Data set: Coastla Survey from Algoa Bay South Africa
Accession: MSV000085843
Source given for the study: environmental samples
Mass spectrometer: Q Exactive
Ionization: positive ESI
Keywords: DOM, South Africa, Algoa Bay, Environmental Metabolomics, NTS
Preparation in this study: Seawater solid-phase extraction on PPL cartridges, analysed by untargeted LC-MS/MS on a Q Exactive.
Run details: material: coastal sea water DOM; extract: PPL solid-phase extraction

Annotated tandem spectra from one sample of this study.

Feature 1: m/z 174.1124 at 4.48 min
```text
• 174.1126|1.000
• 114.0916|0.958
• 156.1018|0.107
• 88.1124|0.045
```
Ion C8H16NO3+, likely [M+H]+ of C8H15NO3; structure open.
Peak formulas, by exact mass: 88.1124: C5H14N+; 114.0916: C6H12NO+; 156.1018: C8H14NO2+; 174.1126: C8H16NO3+ precursor
Candidates for C8H15NO3 [M+H]+, with the chance of each: 3-(3-methylbutylamino)-3-oxopropanoic acid, CC(C)CCNC(=O)CC(=O)O: 12%; 3-oxo-3-(pentylamino)propanoic acid, CCCCCNC(=O)CC(=O)O: 5%; none of these: 83%

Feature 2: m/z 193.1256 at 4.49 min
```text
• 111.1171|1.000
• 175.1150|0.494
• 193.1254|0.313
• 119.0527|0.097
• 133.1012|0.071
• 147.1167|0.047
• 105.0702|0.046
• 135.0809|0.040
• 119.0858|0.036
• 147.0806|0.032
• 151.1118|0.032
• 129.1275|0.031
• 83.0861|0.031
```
Ion C9H21O2S+, likely [M+H]+ of C9H20O2S; structure open.
Peak formulas, by exact mass: 111.1171: C8H15+; 119.0527: C5H11OS+; 175.1150: C9H19OS+; 193.1254: C9H21O2S+ precursor
Candidates for C9H20O2S [M+H]+, with the chance of each: CCCCCC(O)CC[S+](C)[O-] (in silico): 12%; none of these: 88%

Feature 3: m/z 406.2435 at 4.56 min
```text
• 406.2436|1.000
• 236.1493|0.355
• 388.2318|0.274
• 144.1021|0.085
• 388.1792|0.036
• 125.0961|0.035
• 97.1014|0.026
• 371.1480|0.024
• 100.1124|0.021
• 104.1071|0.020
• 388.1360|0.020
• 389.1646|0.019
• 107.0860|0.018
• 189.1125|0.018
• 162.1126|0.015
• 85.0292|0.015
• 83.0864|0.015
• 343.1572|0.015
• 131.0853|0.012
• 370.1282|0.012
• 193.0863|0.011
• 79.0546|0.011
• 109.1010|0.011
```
Ion C19H36NO8+, likely [M+H]+ of C19H35NO8; structure open. Likely class: Fatty Acyls.
Peak formulas, by exact mass: 83.0864: C6H11+; 85.0292: C4H5O2+; 97.1014: C7H13+; 100.1124: C6H14N+; 104.1071: C5H14NO+; 107.0860: C8H11+; 125.0961: C8H13O+; 144.1021: C7H14NO2+; 162.1126: C7H16NO3+; 189.1125: C9H17O4+; 236.1493: C10H22NO5+; 406.2436: C19H36NO8+ precursor

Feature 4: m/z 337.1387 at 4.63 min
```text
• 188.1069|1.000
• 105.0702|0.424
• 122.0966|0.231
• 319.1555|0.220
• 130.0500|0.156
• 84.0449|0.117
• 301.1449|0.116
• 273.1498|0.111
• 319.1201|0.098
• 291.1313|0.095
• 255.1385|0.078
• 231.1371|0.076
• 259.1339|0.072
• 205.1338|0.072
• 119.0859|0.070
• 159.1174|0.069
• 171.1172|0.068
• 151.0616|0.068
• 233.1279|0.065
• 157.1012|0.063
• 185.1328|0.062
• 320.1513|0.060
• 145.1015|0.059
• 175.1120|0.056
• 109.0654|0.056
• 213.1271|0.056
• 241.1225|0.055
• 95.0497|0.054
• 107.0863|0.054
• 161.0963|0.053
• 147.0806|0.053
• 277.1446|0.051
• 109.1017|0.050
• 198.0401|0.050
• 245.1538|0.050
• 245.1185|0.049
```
Ion C16H21N2O6+, likely [M+H]+ of C16H20N2O6; structure open. Likely class: Carboxylic acids and derivatives.
Peak formulas, by exact mass: 84.0449: C4H6NO+; 95.0497: C6H7O+; 105.0702: C8H9+; 107.0863: C8H11+; 109.0654: C7H9O+; 109.1017: C8H13+; 119.0859: C9H11+; 122.0966: C8H12N+; 130.0500: C5H8NO3+; 147.0806: C10H11O+; 157.1012: C12H13+; 161.0963: C11H13O+; 171.1172: C13H15+; 175.1120: C12H15O+; 185.1328: C14H17+; 188.1069: C12H14NO+; 198.0401: C8H8NO5+; 205.1338: C12H17N2O+; 213.1271: C15H17O+; 233.1279: C13H17N2O2+; 245.1185: C15H17O3+
Candidates for C16H20N2O6 [M+H]+, with the chance of each: O=C(O)CC(=O)NC(CCC(=O)NCCc1ccccc1)C(=O)O (in silico): 12%; none of these: 88%

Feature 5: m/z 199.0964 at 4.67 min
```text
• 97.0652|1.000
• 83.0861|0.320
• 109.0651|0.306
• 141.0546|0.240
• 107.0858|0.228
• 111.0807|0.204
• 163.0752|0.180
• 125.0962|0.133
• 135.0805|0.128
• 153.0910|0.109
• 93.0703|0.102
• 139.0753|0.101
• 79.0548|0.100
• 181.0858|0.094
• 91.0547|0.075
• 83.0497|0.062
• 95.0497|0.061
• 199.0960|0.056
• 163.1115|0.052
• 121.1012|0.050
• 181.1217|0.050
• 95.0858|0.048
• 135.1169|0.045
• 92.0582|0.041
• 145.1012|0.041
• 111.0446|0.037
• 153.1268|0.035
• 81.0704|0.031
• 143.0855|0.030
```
Ion C10H15O4+, likely [M+H]+ of C10H14O4; structure open.
Peak formulas, by exact mass: 79.0548: C6H7+; 83.0497: C5H7O+; 83.0861: C6H11+; 91.0547: C7H7+; 93.0703: C7H9+; 95.0497: C6H7O+; 95.0858: C7H11+; 97.0652: C6H9O+; 107.0858: C8H11+; 109.0651: C7H9O+; 111.0807: C7H11O+; 125.0962: C8H13O+; 139.0753: C8H11O2+; 141.0546: C7H9O3+; 153.0910: C9H13O2+; 163.0752: C10H11O2+; 181.0858: C10H13O3+; 199.0960: C10H15O4+ precursor

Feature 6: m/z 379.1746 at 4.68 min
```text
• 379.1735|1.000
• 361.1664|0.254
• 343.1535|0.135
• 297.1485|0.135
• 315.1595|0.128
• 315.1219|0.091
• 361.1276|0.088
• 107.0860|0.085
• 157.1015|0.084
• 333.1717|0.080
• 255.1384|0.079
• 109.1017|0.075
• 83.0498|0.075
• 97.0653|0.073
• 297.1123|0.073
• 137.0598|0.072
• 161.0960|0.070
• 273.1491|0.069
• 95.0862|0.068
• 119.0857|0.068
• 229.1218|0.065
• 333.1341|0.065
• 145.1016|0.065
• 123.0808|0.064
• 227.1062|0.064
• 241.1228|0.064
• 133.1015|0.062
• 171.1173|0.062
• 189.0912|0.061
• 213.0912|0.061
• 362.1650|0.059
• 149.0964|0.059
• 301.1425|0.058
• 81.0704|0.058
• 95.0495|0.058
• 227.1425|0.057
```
Unknown.

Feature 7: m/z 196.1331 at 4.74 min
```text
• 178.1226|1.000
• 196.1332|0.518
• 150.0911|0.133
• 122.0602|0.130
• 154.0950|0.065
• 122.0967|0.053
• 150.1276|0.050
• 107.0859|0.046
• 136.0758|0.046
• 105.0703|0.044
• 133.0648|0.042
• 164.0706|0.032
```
The ion is C11H18NO2+.
Peak formulas, by exact mass: 105.0703: C8H9+; 107.0859: C8H11+; 122.0602: C7H8NO+; 122.0967: C8H12N+; 133.0648: C9H9O+; 136.0758: C8H10NO+; 150.0911: C9H12NO+; 150.1276: C10H16N+; 178.1226: C11H16NO+; 196.1332: C11H18NO2+ precursor

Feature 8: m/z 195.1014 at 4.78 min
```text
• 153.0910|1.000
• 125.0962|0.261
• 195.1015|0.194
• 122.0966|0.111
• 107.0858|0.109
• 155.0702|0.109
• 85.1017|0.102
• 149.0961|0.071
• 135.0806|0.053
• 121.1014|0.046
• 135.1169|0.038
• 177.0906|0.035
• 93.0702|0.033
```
The ion is C11H15O3+.
Peak formulas, by exact mass: 107.0858: C8H11+; 125.0962: C8H13O+; 149.0961: C10H13O+; 153.0910: C9H13O2+; 155.0702: C8H11O3+; 195.1015: C11H15O3+ precursor

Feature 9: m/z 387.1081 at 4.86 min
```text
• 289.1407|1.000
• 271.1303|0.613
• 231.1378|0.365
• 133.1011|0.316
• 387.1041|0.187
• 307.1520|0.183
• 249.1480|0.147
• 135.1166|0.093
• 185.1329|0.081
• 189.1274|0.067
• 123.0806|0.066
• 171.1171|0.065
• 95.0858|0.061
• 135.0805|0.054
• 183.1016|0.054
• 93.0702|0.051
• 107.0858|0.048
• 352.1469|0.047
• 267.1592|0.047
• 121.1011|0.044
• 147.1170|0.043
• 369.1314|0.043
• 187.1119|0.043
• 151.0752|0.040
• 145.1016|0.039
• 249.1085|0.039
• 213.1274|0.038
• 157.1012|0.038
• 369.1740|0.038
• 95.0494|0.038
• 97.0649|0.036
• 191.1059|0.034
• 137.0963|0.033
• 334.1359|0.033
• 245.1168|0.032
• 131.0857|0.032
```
Ion C15H24NaO8S+, likely [M+Na]+ of C15H24O8S; structure open.
Peak formulas, by exact mass: 93.0702: C7H9+; 95.0858: C7H11+; 107.0858: C8H11+; 123.0806: C8H11O+; 135.1166: C10H15+; 147.1170: C11H15+; 171.1171: C13H15+; 183.1016: C10H15O3+; 185.1329: C14H17+; 187.1119: C13H15O+; 189.1274: C13H17O+; 289.1407: C15H22NaO4+; 307.1520: C15H24NaO5+

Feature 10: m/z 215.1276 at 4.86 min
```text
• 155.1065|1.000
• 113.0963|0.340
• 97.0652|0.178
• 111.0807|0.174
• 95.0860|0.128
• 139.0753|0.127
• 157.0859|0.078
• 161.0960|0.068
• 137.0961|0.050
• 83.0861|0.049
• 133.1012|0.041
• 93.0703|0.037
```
The ion is C11H19O4+. Likely class: Keto acids and derivatives.
Peak formulas, by exact mass: 83.0861: C6H11+; 95.0860: C7H11+; 97.0652: C6H9O+; 111.0807: C7H11O+; 113.0963: C7H13O+; 137.0961: C9H13O+; 139.0753: C8H11O2+; 155.1065: C9H15O2+; 157.0859: C8H13O3+; 161.0960: C11H13O+

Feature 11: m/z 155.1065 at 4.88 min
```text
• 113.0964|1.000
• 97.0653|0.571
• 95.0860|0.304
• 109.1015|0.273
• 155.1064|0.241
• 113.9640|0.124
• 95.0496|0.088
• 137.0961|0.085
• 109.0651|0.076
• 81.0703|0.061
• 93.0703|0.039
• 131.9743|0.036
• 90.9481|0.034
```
The ion is C9H15O2+. Possibly formed in the source. May be an in-source fragment of 10.
Peak formulas, by exact mass: 81.0703: C6H9+; 95.0496: C6H7O+; 95.0860: C7H11+; 97.0653: C6H9O+; 109.0651: C7H9O+; 109.1015: C8H13+; 113.0964: C7H13O+; 137.0961: C9H13O+; 155.1064: C9H15O2+ precursor

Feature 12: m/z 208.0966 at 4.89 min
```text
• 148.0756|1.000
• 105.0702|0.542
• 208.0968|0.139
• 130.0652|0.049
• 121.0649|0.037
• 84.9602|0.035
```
Ion C11H14NO3+, likely [M+H]+ of C11H13NO3; structure open.
Peak formulas, by exact mass: 105.0702: C8H9+; 130.0652: C9H8N+; 148.0756: C9H10NO+; 208.0968: C11H14NO3+ precursor
Candidates for C11H13NO3 [M+H]+, with the chance of each: methyl 2-oxo-2-(2-phenylethylamino)acetate, COC(=O)C(=O)NCCc1ccccc1: 22%; 3-oxo-3-(2-phenylethylamino)propanoic acid, O=C(O)CC(=O)NCCc1ccccc1 (in silico): 14%; none of these: 64%

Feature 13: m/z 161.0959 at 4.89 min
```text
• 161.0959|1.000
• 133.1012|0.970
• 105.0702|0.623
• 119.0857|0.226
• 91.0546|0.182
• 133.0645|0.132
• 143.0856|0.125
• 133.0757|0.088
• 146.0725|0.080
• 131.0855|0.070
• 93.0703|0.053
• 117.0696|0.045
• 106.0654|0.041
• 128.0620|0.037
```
The ion is C11H13O+. Possibly formed in the source.
Peak formulas, by exact mass: 91.0546: C7H7+; 93.0703: C7H9+; 105.0702: C8H9+; 117.0696: C9H9+; 119.0857: C9H11+; 131.0855: C10H11+; 133.0645: C9H9O+; 143.0856: C11H11+; 161.0959: C11H13O+ precursor

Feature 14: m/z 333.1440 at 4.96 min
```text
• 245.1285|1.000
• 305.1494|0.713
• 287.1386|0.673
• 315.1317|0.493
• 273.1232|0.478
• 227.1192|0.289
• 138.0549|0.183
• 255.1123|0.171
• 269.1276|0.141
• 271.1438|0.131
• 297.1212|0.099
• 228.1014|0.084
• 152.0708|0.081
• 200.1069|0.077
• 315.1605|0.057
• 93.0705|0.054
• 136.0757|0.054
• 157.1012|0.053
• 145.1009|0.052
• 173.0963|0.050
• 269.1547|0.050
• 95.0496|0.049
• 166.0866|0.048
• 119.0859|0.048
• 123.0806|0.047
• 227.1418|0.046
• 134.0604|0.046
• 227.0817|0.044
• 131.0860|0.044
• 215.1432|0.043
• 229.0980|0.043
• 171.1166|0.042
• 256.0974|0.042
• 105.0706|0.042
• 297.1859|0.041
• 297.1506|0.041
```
Ion C17H21N2O5+, likely [M+H]+ of C17H20N2O5; structure open.
Peak formulas, by exact mass: 93.0705: C7H9+; 95.0496: C6H7O+; 105.0706: C8H9+; 119.0859: C9H11+; 123.0806: C8H11O+; 131.0860: C10H11+; 134.0604: C8H8NO+; 136.0757: C8H10NO+; 138.0549: C7H8NO2+; 152.0708: C8H10NO2+; 157.1012: C12H13+; 166.0866: C9H12NO2+; 171.1166: C13H15+; 173.0963: C12H13O+; 200.1069: C13H14NO+; 215.1432: C15H19O+; 227.0817: C13H11N2O2+; 227.1192: C14H15N2O+; 228.1014: C14H14NO2+; 229.0980: C13H13N2O2+; 245.1285: C14H17N2O2+; 255.1123: C15H15N2O2+; 256.0974: C15H14NO3+; 271.1438: C16H19N2O2+; 273.1232: C15H17N2O3+; 287.1386: C16H19N2O3+; 305.1494: C16H21N2O4+

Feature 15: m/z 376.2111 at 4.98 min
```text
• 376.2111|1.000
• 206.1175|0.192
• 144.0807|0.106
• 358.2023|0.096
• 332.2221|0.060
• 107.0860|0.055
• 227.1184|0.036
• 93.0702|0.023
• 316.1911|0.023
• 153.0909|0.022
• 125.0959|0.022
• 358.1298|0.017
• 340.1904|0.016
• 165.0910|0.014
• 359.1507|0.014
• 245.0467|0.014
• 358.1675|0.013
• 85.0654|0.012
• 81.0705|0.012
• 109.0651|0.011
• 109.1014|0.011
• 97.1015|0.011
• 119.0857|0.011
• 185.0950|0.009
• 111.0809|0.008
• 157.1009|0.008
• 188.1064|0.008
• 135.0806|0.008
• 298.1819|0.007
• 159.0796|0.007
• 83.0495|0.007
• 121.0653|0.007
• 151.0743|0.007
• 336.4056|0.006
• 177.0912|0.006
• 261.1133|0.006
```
The ion is C21H30NO5+.
Peak formulas, by exact mass: 81.0705: C6H9+; 85.0654: C5H9O+; 93.0702: C7H9+; 97.1015: C7H13+; 107.0860: C8H11+; 109.0651: C7H9O+; 109.1014: C8H13+; 111.0809: C7H11O+; 119.0857: C9H11+; 125.0959: C8H13O+; 144.0807: C10H10N+; 153.0909: C9H13O2+; 157.1009: C12H13+; 165.0910: C10H13O2+; 188.1064: C12H14NO+; 206.1175: C12H16NO2+; 316.1911: C19H26NO3+; 332.2221: C20H30NO3+; 340.1904: C21H26NO3+; 358.2023: C21H28NO4+; 376.2111: C21H30NO5+ precursor

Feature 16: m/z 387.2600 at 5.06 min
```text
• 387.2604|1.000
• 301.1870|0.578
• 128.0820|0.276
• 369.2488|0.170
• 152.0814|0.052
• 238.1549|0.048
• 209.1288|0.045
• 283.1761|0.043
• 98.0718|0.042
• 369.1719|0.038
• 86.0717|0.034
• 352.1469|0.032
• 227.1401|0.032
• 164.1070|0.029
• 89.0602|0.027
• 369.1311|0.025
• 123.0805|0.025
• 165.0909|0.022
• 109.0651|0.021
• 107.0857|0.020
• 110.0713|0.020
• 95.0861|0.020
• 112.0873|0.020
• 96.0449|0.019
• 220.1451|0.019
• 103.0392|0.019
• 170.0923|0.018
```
Ion C18H35N4O5+, likely [M+H]+ of C18H34N4O5; structure open.
Peak formulas, by exact mass: 86.0717: C3H8N3+; 98.0718: C4H8N3+; 123.0805: C8H11O+; 128.0820: C5H10N3O+; 152.0814: C7H10N3O+; 164.1070: C10H14NO+; 209.1288: C11H17N2O2+; 227.1401: C11H19N2O3+; 238.1549: C12H20N3O2+; 283.1761: C13H23N4O3+; 301.1870: C13H25N4O4+; 387.2604: C18H35N4O5+ precursor

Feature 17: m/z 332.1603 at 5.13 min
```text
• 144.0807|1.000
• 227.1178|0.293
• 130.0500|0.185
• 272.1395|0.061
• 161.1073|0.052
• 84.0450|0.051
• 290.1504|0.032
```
Ion C17H22N3O4+, likely [M+H]+ of C17H21N3O4; structure open. Likely class: Carboxylic acids and derivatives.
Peak formulas, by exact mass: 84.0450: C4H6NO+; 130.0500: C5H8NO3+; 144.0807: C10H10N+; 161.1073: C10H13N2+; 227.1178: C14H15N2O+; 272.1395: C15H18N3O2+
Candidates for C17H21N3O4 [M+H]+, with the chance of each: CC(=O)NC(CCC(=O)NCCc1c[nH]c2ccccc12)C(=O)O (in silico): 20%; none of these: 80%

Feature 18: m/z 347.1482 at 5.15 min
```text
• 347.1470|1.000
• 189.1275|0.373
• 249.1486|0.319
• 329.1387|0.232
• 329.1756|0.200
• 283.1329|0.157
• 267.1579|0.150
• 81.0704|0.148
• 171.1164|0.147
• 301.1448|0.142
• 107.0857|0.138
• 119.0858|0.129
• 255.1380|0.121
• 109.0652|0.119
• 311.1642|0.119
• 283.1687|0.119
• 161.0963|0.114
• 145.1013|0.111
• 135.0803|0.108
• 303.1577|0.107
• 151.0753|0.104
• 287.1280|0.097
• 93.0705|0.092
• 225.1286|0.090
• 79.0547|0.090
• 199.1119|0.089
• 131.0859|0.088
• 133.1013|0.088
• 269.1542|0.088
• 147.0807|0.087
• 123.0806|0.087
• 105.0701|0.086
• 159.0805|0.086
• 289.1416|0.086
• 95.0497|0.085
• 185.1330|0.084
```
No confident match or formula.
